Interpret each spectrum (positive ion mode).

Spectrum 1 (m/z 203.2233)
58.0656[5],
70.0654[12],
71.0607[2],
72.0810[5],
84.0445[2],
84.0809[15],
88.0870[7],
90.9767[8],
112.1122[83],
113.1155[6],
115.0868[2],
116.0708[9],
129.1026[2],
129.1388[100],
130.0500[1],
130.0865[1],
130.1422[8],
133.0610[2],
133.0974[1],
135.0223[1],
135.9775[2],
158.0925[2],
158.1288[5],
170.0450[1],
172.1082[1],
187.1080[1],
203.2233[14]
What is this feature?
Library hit: Spermine; C10H26N4; [M+H]+; NCCCNCCCCNCCCN. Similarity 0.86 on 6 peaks. It comes off at 13 s.
Annotated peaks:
- 203.2233: C10H27N4+ (precursor)
- 129.1388: C7H17N2+ from *CCCCNCCCN
- 84.0809: C5H10N+
- 72.0810: C4H10N+
- 70.0654: C4H8N+
- 58.0656: C3H8N+

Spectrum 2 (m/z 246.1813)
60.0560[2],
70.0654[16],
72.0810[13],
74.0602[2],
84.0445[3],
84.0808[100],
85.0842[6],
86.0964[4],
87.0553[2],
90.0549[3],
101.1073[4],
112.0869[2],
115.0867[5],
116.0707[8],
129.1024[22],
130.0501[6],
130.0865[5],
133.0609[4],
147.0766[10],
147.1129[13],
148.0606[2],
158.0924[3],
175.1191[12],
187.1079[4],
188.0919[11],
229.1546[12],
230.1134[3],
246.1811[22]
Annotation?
Formula C11H23N3O3, ion [M+H]+. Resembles Lysylvaline (C(C)(C)C(NC(=O)C(N)CCCCN)C(=O)O) but not peak for peak; possibly an isomer. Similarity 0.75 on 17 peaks. It comes off at 15 s.
Annotated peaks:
- 246.1811: C11H24N3O3+ (precursor)
- 229.1546: C11H21N2O3+ (NH3 lost)
- 187.1079: C8H15N2O3+ (C3H9N lost)
- 147.1129: C6H15N2O2+ (C5H9NO lost)
- 130.0865: C6H12NO2+
- 129.1024: C6H13N2O+
- 116.0707: C5H10NO2+
- 101.1073: C5H13N2+
- 87.0553: C3H7N2O+
- 86.0964: C5H12N+
- 84.0808: C5H10N+
- 84.0445: C4H6NO+
- 74.0602: C3H8NO+
- 72.0810: C4H10N+
- 70.0654: C4H8N+

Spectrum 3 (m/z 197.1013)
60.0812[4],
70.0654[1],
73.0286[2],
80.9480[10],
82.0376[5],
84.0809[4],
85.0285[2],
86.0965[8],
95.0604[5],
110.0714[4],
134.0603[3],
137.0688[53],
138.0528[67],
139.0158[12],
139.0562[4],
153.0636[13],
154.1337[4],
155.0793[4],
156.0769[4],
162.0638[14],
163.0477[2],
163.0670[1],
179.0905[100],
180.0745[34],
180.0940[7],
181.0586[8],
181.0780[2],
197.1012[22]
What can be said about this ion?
Putatively Arginine (C6H14N4O2, [M+Na]+): N=C(N)NCCCC(N)C(=O)O. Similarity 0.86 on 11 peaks. It comes off at 17 s.
Annotated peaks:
- 197.1012: C6H14N4NaO2+ (precursor)
- 180.0745: C6H11N3NaO2+ (NH3 lost)
- 179.0905: C6H12N4NaO+ (H2O lost)
- 156.0769: C6H10N3O2+ (H4NNa lost)
- 155.0793: C5H12N2NaO2+ (CH2N2 lost)
- 138.0528: C5H9NNaO2+ (CH5N3 lost)
- 137.0688: C5H10N2NaO+ (CH4N2O lost)
- 110.0714: C5H8N3+ (CH6NNaO2 lost)

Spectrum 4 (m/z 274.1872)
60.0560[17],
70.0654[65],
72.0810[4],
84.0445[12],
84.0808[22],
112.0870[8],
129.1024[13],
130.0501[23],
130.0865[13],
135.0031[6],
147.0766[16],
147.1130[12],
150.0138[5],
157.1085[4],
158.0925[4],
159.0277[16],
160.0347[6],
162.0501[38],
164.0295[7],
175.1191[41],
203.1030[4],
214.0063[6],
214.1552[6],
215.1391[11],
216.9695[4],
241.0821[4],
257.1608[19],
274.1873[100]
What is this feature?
Ion C11H24N5O3+, likely [M+H]+ of C11H23N5O3; structure open. Estimated probability 0.94. It comes off at 18 s.
Annotated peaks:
- 274.1873: C11H24N5O3+ (precursor)
- 257.1608: C11H21N4O3+ (NH3 lost)
- 215.1391: C10H19N2O3+ (CH5N3 lost)
- 214.1552: C10H20N3O2+ (CH4N2O lost)
- 175.1191: C6H15N4O2+ (C5H9NO lost)
- 158.0925: C6H12N3O2+
- 157.1085: C6H13N4O+
- 147.1130: C6H15N2O2+
- 147.0766: C5H11N2O3+
- 130.0865: C6H12NO2+
- 130.0501: C5H8NO3+
- 129.1024: C6H13N2O+
- 112.0870: C5H10N3+
- 84.0808: C5H10N+
- 84.0445: C4H6NO+
- 72.0810: C4H10N+
- 70.0654: C4H8N+
Chance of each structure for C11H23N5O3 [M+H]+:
- 0.24 Arg-Val, CC(C)C(NC(=O)C(N)CCCNC(=N)N)C(=O)O
- 0.76 none of these

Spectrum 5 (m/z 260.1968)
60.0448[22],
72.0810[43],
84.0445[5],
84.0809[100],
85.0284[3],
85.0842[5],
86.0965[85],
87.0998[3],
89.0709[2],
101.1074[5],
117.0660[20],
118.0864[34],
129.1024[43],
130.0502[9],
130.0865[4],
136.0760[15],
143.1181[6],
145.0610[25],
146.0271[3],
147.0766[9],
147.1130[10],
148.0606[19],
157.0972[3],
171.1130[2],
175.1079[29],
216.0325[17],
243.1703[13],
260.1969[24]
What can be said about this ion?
[M+H]+ of C12H25N3O3. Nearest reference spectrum Lysyl-Isoleucine, NC(CCCCN)C(=O)NC(C(=O)O)C(C)CC; the fit is partial, so an isomer is as likely. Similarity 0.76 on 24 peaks. It comes off at 23 s.
Annotated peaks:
- 260.1969: C12H26N3O3+ (precursor)
- 243.1703: C12H23N2O3+ (NH3 lost)
- 171.1130: C8H15N2O2+ (C4H11NO lost)
- 157.0972: C7H13N2O2+
- 147.1130: C6H15N2O2+
- 147.0766: C5H11N2O3+
- 145.0610: C5H9N2O3+
- 143.1181: C7H15N2O+
- 130.0865: C6H12NO2+
- 130.0502: C5H8NO3+
- 129.1024: C6H13N2O+
- 118.0864: C5H12NO2+
- 101.1074: C5H13N2+
- 86.0965: C5H12N+
- 85.0284: C4H5O2+
- 84.0809: C5H10N+
- 84.0445: C4H6NO+
- 72.0810: C4H10N+

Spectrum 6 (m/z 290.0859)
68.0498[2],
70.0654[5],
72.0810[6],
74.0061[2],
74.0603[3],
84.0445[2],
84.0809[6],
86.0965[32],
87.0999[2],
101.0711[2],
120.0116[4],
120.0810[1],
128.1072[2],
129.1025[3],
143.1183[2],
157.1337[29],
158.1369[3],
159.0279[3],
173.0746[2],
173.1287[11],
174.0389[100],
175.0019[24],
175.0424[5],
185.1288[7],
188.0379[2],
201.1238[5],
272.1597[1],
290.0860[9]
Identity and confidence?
Ion C10H13N5NaO4+, likely [M+Na]+ of C10H13N5O4; structure open. Estimated probability 0.95. It comes off at 24 s.
Annotated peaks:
- 290.0860: C10H13N5NaO4+ (precursor)
- 174.0389: C5H5N5NaO+
- 84.0809: C5H10N+
- 72.0810: C4H10N+
- 70.0654: C4H8N+
Chance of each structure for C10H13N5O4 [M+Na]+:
- 0.35 2'-Deoxyguanosine, N=c1nc(O)c2ncn(C3CC(O)C(CO)O3)c2[nH]1
- 0.05 Nc1nc(=O)c2ncn(C3OC(CO)CC3O)c2[nH]1
- 0.60 none of these

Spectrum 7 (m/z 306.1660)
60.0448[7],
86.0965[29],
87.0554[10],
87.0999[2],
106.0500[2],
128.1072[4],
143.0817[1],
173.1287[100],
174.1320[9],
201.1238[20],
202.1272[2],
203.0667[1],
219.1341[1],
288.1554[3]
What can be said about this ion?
Ion C12H24N3O6+, likely [M+H]+ of C12H23N3O6; structure open. Estimated probability 0.98. It comes off at 24 s.
Annotated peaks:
- 201.1238: C9H17N2O3+
- 173.1287: C8H17N2O2+
- 87.0554: C3H7N2O+
- 86.0965: C5H12N+
- 60.0448: C2H6NO+
Chance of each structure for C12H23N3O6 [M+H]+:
- 0.17 Ser-Leu-Ser, CC(C)CC(NC(=O)C(N)CO)C(=O)NC(CO)C(=O)O
- 0.03 Leu-Ser-Ser, CC(C)CC(N)C(=O)NC(CO)C(=O)NC(CO)C(=O)O
- 0.80 none of these

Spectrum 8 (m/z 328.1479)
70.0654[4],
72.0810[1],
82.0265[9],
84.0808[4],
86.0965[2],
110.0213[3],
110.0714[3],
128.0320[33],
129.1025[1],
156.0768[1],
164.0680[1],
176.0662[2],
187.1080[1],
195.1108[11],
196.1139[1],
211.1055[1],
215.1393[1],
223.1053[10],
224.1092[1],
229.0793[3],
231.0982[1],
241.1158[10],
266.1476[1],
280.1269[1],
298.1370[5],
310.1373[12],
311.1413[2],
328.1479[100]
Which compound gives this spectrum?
Ion C12H23N3NaO6+, likely [M+Na]+ of C12H23N3O6; structure open. Estimated probability 1.00. It comes off at 24 s.
Annotated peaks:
- 328.1479: C12H23N3NaO6+ (precursor)
- 310.1373: C12H21N3NaO5+ (H2O lost)
- 298.1370: C11H21N3NaO5+ (CH2O lost)
- 280.1269: C11H19N3NaO4+ (CH4O2 lost)
- 241.1158: C9H18N2NaO4+ (C3H5NO2 lost)
- 229.0793: C7H14N2NaO5+ (C5H9NO lost)
- 223.1053: C9H16N2NaO3+
- 211.1055: C8H16N2NaO3+
- 195.1108: C8H16N2NaO2+
- 176.0662: C5H10N3O4+
- 128.0320: C3H7NNaO3+
- 110.0714: C5H8N3+
- 110.0213: C3H5NNaO2+
- 86.0965: C5H12N+
- 84.0808: C5H10N+
- 82.0265: C2H5NNaO+
- 70.0654: C4H8N+

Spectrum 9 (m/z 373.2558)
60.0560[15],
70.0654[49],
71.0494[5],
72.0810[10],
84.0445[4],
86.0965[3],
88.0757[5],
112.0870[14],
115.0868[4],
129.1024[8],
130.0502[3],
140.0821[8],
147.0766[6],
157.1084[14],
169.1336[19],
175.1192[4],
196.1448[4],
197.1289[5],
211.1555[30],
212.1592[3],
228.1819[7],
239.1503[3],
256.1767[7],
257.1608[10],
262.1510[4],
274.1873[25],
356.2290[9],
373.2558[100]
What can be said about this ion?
Ion C16H33N6O4+, likely [M+H]+ of C16H32N6O4; structure open. Estimated probability 0.95. It comes off at 25 s.
Annotated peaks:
- 373.2558: C16H33N6O4+ (precursor)
- 356.2290: C16H30N5O4+ (NH3 lost)
- 274.1873: C11H24N5O3+ (C5H9NO lost)
- 262.1510: C9H20N5O4+
- 257.1608: C11H21N4O3+
- 256.1767: C11H22N5O2+
- 239.1503: C11H19N4O2+
- 228.1819: C10H22N5O+
- 211.1555: C10H19N4O+
- 197.1289: C10H17N2O2+
- 196.1448: C10H18N3O+
- 175.1192: C6H15N4O2+
- 169.1336: C9H17N2O+
- 157.1084: C6H13N4O+
- 147.0766: C5H11N2O3+
- 140.0821: C6H10N3O+
- 130.0502: C5H8NO3+
- 129.1024: C6H13N2O+
- 115.0868: C5H11N2O+
- 112.0870: C5H10N3+
- 88.0757: C4H10NO+
- 86.0965: C5H12N+
- 84.0445: C4H6NO+
- 72.0810: C4H10N+
- 71.0494: C4H7O+
- 70.0654: C4H8N+
Chance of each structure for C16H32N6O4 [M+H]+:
- 0.50 Arg-Val-Val, CC(C)C(NC(=O)C(NC(=O)C(N)CCCN=C(N)N)C(C)C)C(=O)O
- 0.50 none of these

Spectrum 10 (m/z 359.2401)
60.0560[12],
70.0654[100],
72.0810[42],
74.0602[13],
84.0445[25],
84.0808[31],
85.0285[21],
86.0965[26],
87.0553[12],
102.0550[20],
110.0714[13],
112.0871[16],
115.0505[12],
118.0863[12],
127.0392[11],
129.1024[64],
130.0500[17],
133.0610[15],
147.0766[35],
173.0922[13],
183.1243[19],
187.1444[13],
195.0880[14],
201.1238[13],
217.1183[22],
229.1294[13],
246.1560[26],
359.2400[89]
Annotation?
Formula only (level 4): C15H30N6O4, [M+H]+. It comes off at 26 s.
Annotated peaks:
- 359.2400: C15H31N6O4+ (precursor)
- 246.1560: C9H20N5O3+
- 229.1294: C9H17N4O3+
- 217.1183: C9H17N2O4+
- 201.1238: C9H17N2O3+
- 195.0880: C8H11N4O2+
- 187.1444: C9H19N2O2+
- 183.1243: C8H15N4O+
- 173.0922: C7H13N2O3+
- 147.0766: C5H11N2O3+
- 133.0610: C4H9N2O3+
- 130.0500: C5H8NO3+
- 129.1024: C6H13N2O+
- 127.0392: C6H7O3+
- 118.0863: C5H12NO2+
- 115.0505: C4H7N2O2+
- 112.0871: C5H10N3+
- 110.0714: C5H8N3+
- 102.0550: C4H8NO2+
- 87.0553: C3H7N2O+
- 86.0965: C5H12N+
- 85.0285: C4H5O2+
- 84.0808: C5H10N+
- 84.0445: C4H6NO+
- 74.0602: C3H8NO+
- 72.0810: C4H10N+
- 70.0654: C4H8N+

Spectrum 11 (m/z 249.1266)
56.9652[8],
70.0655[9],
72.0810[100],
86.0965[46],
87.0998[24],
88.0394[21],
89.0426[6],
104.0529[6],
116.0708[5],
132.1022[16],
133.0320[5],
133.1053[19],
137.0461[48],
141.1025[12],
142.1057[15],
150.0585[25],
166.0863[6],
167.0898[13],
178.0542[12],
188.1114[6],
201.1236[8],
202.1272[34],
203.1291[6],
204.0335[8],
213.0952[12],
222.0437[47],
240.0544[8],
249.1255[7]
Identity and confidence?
Ion C10H21N2O3S+, likely [M+H]+ of C10H20N2O3S; structure open. Estimated probability 0.91. It comes off at 35 s.
Annotated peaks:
- 249.1255: C10H21N2O3S+ (precursor)
- 201.1236: C9H17N2O3+ (CH4S lost)
- 188.1114: C9H18NOS+ (CH3NO2 lost)
- 178.0542: C6H12NO3S+ (C4H9N lost)
- 166.0863: C9H12NO2+ (CH9NOS lost)
- 150.0585: C5H12NO2S+ (C5H9NO lost)
- 141.1025: C7H13N2O+
- 133.1053: C7H17S+
- 133.0320: C5H9O2S+
- 132.1022: C6H14NO2+
- 116.0708: C5H10NO2+
- 104.0529: C4H10NS+
- 88.0394: C3H6NO2+
- 86.0965: C5H12N+
- 72.0810: C4H10N+
- 70.0655: C4H8N+
Chance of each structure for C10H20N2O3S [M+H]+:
- 0.29 CSCCC(NC(=O)C(N)C(C)C)C(=O)O
- 0.71 none of these

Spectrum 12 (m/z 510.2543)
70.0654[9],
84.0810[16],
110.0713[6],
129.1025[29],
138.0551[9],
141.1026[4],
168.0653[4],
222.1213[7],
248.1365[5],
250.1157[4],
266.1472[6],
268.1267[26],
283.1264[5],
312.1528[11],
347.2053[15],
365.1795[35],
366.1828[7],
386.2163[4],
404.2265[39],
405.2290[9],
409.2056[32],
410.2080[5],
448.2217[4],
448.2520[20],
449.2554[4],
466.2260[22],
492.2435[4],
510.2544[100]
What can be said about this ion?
Ion C21H37N5NaO8+, likely [M+Na]+ of C21H37N5O8; structure open. Estimated probability 0.95. It comes off at 35 s.
Annotated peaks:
- 510.2544: C21H37N5NaO8+ (precursor)
- 492.2435: C21H35N5NaO7+ (H2O lost)
- 448.2520: C20H35N5NaO5+ (CH2O3 lost)
- 409.2056: C17H30N4NaO6+
- 365.1795: C15H26N4NaO5+
- 312.1528: C12H23N3NaO5+
- 283.1264: C11H20N2NaO5+
- 268.1267: C10H19N3NaO4+
- 266.1472: C11H21N3NaO3+
- 222.1213: C9H17N3NaO2+
- 168.0653: C8H10NO3+
- 141.1026: C7H13N2O+
- 138.0551: C7H8NO2+
- 129.1025: C6H13N2O+
- 110.0713: C5H8N3+
- 84.0810: C5H10N+
- 70.0654: C4H8N+

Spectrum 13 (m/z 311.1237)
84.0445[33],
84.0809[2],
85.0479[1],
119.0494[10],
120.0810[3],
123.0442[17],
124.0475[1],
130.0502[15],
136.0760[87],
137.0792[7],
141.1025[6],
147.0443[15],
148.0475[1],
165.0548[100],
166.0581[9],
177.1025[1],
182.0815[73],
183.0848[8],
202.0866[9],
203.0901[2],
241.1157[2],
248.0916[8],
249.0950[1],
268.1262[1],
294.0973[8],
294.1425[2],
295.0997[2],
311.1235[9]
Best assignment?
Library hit: Glutamyltyrosine; C14H18N2O6; [M+H]+; NC(CCC(O)=NC(Cc1ccc(O)cc1)C(=O)O)C(=O)O. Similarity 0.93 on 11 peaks. It comes off at 36 s.
Annotated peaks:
- 311.1235: C14H19N2O6+ (precursor)
- 294.0973: C14H16NO6+ (NH3 lost)
- 248.0916: C13H14NO4+ (CH5NO2 lost)
- 202.0866: C12H12NO2+
- 182.0815: C9H12NO3+
- 165.0548: C9H9O3+ from *C(Cc1ccc(O)cc1)C(=O)O
- 147.0443: C9H7O2+
- 136.0760: C8H10NO+ tyrosine immonium
- 130.0502: C5H8NO3+
- 123.0442: C7H7O2+
- 119.0494: C8H7O+
- 84.0445: C4H6NO+

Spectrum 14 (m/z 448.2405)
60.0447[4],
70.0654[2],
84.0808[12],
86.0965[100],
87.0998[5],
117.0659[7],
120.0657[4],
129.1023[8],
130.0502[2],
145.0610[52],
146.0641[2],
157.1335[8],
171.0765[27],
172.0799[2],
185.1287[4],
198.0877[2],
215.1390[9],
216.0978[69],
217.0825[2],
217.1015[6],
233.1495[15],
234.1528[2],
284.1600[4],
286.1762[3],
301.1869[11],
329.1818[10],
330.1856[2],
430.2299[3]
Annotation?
Ion C18H34N5O8+, likely [M+H]+ of C18H33N5O8; structure open. Estimated probability 1.00. It comes off at 39 s.
Annotated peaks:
- 329.1818: C14H25N4O5+
- 301.1869: C13H25N4O4+
- 284.1600: C13H22N3O4+
- 233.1495: C10H21N2O4+
- 216.0978: C8H14N3O4+
- 215.1390: C10H19N2O3+
- 185.1287: C9H17N2O2+
- 171.0765: C7H11N2O3+
- 157.1335: C8H17N2O+
- 145.0610: C5H9N2O3+
- 129.1023: C6H13N2O+
- 120.0657: C4H10NO3+
- 117.0659: C4H9N2O2+
- 86.0965: C5H12N+
- 84.0808: C5H10N+
- 60.0447: C2H6NO+

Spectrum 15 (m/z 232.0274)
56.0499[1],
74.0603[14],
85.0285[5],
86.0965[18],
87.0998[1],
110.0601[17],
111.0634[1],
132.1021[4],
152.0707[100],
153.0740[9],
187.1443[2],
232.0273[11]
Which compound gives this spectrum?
Composition C8H10NO5S+; not identified further. Estimated probability 1.00. It comes off at 40 s.
Annotated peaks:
- 232.0273: C8H10NO5S+ (precursor)
- 152.0707: C8H10NO2+ (SO3 lost)
- 110.0601: C6H8NO+
- 85.0285: C4H5O2+

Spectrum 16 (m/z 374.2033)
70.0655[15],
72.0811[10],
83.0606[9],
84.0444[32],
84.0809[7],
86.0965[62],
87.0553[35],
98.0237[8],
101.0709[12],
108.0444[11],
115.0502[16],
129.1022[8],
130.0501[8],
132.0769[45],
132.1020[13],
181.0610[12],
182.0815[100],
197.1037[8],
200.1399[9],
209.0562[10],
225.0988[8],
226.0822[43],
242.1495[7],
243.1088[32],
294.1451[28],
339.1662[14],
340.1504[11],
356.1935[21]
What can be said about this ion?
Ion C15H28N5O6+, likely [M+H]+ of C15H27N5O6; structure open. Estimated probability 0.95. It comes off at 41 s.
Annotated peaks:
- 356.1935: C15H26N5O5+ (H2O lost)
- 339.1662: C15H23N4O5+ (H2O + NH3 lost)
- 294.1451: C14H20N3O4+ (CH8N2O2 lost)
- 243.1088: C9H15N4O4+
- 242.1495: C11H20N3O3+
- 226.0822: C9H12N3O4+
- 225.0988: C9H13N4O3+
- 200.1399: C9H18N3O2+
- 197.1037: C8H13N4O2+
- 182.0815: C9H12NO3+
- 181.0610: C8H9N2O3+
- 132.1020: C6H14NO2+
- 132.0769: C4H10N3O2+
- 130.0501: C5H8NO3+
- 129.1022: C6H13N2O+
- 115.0502: C4H7N2O2+
- 108.0444: C6H6NO+
- 101.0709: C4H9N2O+
- 98.0237: C4H4NO2+
- 87.0553: C3H7N2O+
- 86.0965: C5H12N+
- 84.0809: C5H10N+
- 84.0444: C4H6NO+
- 83.0606: C4H7N2+
- 72.0811: C4H10N+
- 70.0655: C4H8N+
Chance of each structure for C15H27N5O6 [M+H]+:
- 0.08 Asn-Gln-Ile, CCC(C)C(NC(=O)C(CCC(N)=O)NC(=O)C(N)CC(N)=O)C(=O)O
- 0.07 Asn-Gln-Leu, CC(C)CC(NC(=O)C(CCC(N)=O)NC(=O)C(N)CC(N)=O)C(=O)O
- 0.85 none of these

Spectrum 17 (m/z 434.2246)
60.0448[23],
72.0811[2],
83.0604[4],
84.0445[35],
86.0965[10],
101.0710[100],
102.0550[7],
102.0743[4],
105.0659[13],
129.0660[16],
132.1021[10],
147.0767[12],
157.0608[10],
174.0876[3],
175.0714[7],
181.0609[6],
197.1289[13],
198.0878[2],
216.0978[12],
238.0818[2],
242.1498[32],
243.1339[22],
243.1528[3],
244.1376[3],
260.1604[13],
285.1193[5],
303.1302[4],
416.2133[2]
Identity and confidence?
Ion C17H32N5O8+, likely [M+H]+ of C17H31N5O8; structure open. Estimated probability 0.98. It comes off at 45 s.
Annotated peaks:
- 285.1193: C11H17N4O5+
- 260.1604: C11H22N3O4+
- 243.1339: C11H19N2O4+
- 242.1498: C11H20N3O3+
- 216.0978: C8H14N3O4+
- 197.1289: C10H17N2O2+
- 181.0609: C8H9N2O3+
- 175.0714: C6H11N2O4+
- 157.0608: C6H9N2O3+
- 147.0767: C5H11N2O3+
- 132.1021: C6H14NO2+
- 129.0660: C5H9N2O2+
- 105.0659: C3H9N2O2+
- 102.0550: C4H8NO2+
- 101.0710: C4H9N2O+
- 86.0965: C5H12N+
- 84.0445: C4H6NO+
- 60.0448: C2H6NO+

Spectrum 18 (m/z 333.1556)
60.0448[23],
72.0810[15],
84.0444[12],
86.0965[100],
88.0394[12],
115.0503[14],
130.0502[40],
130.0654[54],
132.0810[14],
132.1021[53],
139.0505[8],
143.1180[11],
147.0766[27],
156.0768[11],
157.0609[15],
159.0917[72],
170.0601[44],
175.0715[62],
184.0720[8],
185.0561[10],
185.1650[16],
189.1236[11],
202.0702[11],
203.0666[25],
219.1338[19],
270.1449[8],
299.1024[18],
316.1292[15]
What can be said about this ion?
Ion C16H21N4O4+, likely [M+H]+ of C16H20N4O4; structure open. Estimated probability 0.94. It comes off at 45 s.
Annotated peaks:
- 316.1292: C16H18N3O4+ (NH3 lost)
- 202.0702: C6H10N4O4+•
- 189.1236: C8H17N2O3+
- 185.0561: C7H9N2O4+
- 184.0720: C7H10N3O3+
- 175.0715: C6H11N2O4+
- 170.0601: C11H8NO+
- 159.0917: C10H11N2+
- 157.0609: C6H9N2O3+
- 156.0768: C6H10N3O2+
- 147.0766: C5H11N2O3+
- 143.1180: C7H15N2O+
- 139.0505: C6H7N2O2+
- 132.1021: C6H14NO2+
- 132.0810: C9H10N+
- 130.0654: C9H8N+
- 130.0502: C5H8NO3+
- 115.0503: C4H7N2O2+
- 88.0394: C3H6NO2+
- 86.0965: C5H12N+
- 84.0444: C4H6NO+
- 72.0810: C4H10N+
- 60.0448: C2H6NO+
Chance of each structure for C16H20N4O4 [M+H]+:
- 0.54 tryptophylglutamine, NC(=O)CCC(NC(=O)C(N)Cc1c[nH]c2ccccc12)C(=O)O
- 0.03 Tryptophyl-Gamma-glutamate, NC(CCC(=O)NC(=O)C(N)Cc1c[nH]c2ccccc12)C(=O)O
- 0.43 none of these

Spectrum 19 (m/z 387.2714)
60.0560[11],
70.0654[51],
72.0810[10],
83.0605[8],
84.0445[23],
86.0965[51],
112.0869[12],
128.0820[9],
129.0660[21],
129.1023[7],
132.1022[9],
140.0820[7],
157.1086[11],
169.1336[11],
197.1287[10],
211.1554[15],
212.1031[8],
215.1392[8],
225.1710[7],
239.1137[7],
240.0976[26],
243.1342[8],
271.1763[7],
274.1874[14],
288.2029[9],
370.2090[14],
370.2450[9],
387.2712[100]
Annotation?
Ion C17H35N6O4+, likely [M+H]+ of C17H34N6O4; structure open. Estimated probability 0.96. It comes off at 46 s.
Annotated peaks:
- 387.2712: C17H35N6O4+ (precursor)
- 370.2450: C17H32N5O4+ (NH3 lost)
- 288.2029: C12H26N5O3+ (C5H9NO lost)
- 274.1874: C11H24N5O3+
- 271.1763: C12H23N4O3+
- 243.1342: C11H19N2O4+
- 225.1710: C11H21N4O+
- 215.1392: C10H19N2O3+
- 212.1031: C9H14N3O3+
- 211.1554: C10H19N4O+
- 197.1287: C10H17N2O2+
- 169.1336: C9H17N2O+
- 157.1086: C6H13N4O+
- 140.0820: C6H10N3O+
- 132.1022: C6H14NO2+
- 129.1023: C6H13N2O+
- 129.0660: C5H9N2O2+
- 128.0820: C5H10N3O+
- 112.0869: C5H10N3+
- 86.0965: C5H12N+
- 84.0445: C4H6NO+
- 83.0605: C4H7N2+
- 72.0810: C4H10N+
- 70.0654: C4H8N+

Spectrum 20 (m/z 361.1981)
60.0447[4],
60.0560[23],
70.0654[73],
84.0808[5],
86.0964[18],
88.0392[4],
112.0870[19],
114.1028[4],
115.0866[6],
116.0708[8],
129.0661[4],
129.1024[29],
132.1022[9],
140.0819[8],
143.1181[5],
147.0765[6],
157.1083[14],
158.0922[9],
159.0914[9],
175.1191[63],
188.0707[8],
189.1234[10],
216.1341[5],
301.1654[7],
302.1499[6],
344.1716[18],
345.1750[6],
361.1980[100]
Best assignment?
Ion C17H25N6O3+, likely [M+H]+ of C17H24N6O3; structure open. Likely class: Carboxylic acids and derivatives. Estimated probability 0.93. It comes off at 48 s.
Annotated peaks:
- 361.1980: C17H25N6O3+ (precursor)
- 344.1716: C17H22N5O3+ (NH3 lost)
- 302.1499: C16H20N3O3+ (CH5N3 lost)
- 301.1654: C16H21N4O2+ (CH4N2O lost)
- 216.1341: C9H18N3O3+
- 189.1234: C8H17N2O3+
- 188.0707: C11H10NO2+
- 175.1191: C6H15N4O2+
- 159.0914: C10H11N2+
- 158.0922: C6H12N3O2+
- 157.1083: C6H13N4O+
- 147.0765: C5H11N2O3+
- 143.1181: C7H15N2O+
- 140.0819: C6H10N3O+
- 132.1022: C6H14NO2+
- 129.1024: C6H13N2O+
- 129.0661: C5H9N2O2+
- 116.0708: C5H10NO2+
- 115.0866: C5H11N2O+
- 114.1028: C5H12N3+
- 112.0870: C5H10N3+
- 88.0392: C3H6NO2+
- 86.0964: C5H12N+
- 84.0808: C5H10N+
- 70.0654: C4H8N+
- 60.0447: C2H6NO+
Chance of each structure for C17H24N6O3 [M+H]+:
- 0.19 N=C(N)NCCCC(N)C(=O)NC(Cc1c[nH]c2ccccc12)C(=O)O
- 0.81 none of these

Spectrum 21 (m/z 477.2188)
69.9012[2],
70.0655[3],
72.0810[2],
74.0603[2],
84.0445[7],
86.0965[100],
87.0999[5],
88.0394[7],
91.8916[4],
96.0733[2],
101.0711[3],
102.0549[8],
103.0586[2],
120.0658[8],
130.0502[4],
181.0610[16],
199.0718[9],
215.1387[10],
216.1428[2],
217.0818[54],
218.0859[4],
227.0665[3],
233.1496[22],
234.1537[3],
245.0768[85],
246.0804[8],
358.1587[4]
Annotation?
Ion C19H33N4O10+, likely [M+H]+ of C19H32N4O10; structure open. Likely class: Polypeptides. Estimated probability 1.00. It comes off at 49 s.
Annotated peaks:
- 245.0768: C9H13N2O6+
- 233.1496: C10H21N2O4+
- 217.0818: C8H13N2O5+
- 215.1387: C10H19N2O3+
- 199.0718: C8H11N2O4+
- 181.0610: C8H9N2O3+
- 120.0658: C4H10NO3+
- 102.0549: C4H8NO2+
- 88.0394: C3H6NO2+
- 86.0965: C5H12N+
- 84.0445: C4H6NO+

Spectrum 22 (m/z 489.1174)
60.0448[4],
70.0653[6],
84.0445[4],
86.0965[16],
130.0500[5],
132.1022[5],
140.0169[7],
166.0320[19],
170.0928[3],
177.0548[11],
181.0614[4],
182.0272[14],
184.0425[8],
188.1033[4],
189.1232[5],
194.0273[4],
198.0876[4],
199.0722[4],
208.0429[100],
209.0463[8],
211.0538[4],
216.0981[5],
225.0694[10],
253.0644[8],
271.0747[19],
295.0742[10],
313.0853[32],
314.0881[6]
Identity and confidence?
Ion C19H25N2O11S+, likely [M+H]+ of C19H24N2O11S; structure open. Likely class: Carboxylic acids and derivatives. Estimated probability 0.93. It comes off at 50 s.
Annotated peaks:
- 313.0853: C13H17N2O5S+
- 295.0742: C13H15N2O4S+
- 271.0747: C11H15N2O4S+
- 208.0429: C10H10NO2S+
- 199.0722: C8H11N2O4+
- 189.1232: C8H17N2O3+
- 184.0425: C8H10NO2S+
- 182.0272: C8H8NO2S+
- 181.0614: C8H9N2O3+
- 177.0548: C10H9O3+
- 166.0320: C8H8NOS+
- 140.0169: C6H6NOS+
- 132.1022: C6H14NO2+
- 130.0500: C5H8NO3+
- 86.0965: C5H12N+
- 70.0653: C4H8N+
Chance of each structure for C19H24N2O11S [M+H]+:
- 0.14 CC(=O)Nc1ccc(O)c(SCC(NC(C)=O)C(=O)OC2OC(C(=O)O)C(O)C(O)C2O)c1 (in silico)
- 0.09 CC(=O)Nc1ccc(OC2OC(C(=O)O)C(O)C(O)C2O)c(SCC(NC(C)=O)C(=O)O)c1 (in silico)
- 0.77 none of these

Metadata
Organism or sample type: Homo sapiens
Mass spectrometer: Q Exactive
Study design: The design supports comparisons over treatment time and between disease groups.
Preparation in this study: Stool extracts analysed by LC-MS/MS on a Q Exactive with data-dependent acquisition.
Material: feces
Clinical group: Crohn's disease
Time: week 0
Project: Untargeted Metabolomics Samples UCSD
